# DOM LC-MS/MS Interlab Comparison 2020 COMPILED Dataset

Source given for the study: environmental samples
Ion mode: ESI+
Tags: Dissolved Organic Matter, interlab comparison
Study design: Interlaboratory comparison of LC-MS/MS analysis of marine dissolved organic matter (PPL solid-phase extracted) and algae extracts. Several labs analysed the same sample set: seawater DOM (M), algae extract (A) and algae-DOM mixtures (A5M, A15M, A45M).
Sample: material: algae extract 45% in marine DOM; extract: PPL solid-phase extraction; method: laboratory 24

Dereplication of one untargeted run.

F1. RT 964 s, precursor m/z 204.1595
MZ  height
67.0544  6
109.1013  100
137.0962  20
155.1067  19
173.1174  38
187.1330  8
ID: Ion formula C10H22NO3+; adduct and structure open.
Assigned peaks: 67.0544 = C5H7+; 109.1013 = C8H13+; 137.0962 = C9H13O+; 155.1067 = C9H15O2+; 173.1174 = C9H17O3+; 187.1330 = C10H19O3+

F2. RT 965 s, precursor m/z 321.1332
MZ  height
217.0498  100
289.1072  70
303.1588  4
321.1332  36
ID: Ion formula C17H21O6+; adduct and structure open.
Assigned peaks: 217.0498 = C12H9O4+; 289.1072 = C16H17O5+; 321.1332 = precursor

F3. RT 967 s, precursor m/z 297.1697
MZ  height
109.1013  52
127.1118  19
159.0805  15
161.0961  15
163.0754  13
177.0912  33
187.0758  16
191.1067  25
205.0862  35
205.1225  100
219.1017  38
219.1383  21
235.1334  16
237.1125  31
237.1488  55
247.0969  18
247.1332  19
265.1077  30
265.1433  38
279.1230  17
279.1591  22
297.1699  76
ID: Ion formula C16H25O5+; adduct and structure open.
Assigned peaks: 109.1013 = C8H13+; 127.1118 = C8H15O+; 159.0805 = C11H11O+; 161.0961 = C11H13O+; 163.0754 = C10H11O2+; 177.0912 = C11H13O2+; 191.1067 = C12H15O2+; 205.1225 = C13H17O2+; 219.1017 = C13H15O3+; 219.1383 = C14H19O2+; 235.1334 = C14H19O3+; 237.1125 = C13H17O4+; 237.1488 = C14H21O3+; 247.1332 = C15H19O3+; 265.1433 = C15H21O4+; 279.1591 = C16H23O4+; 297.1699 = precursor
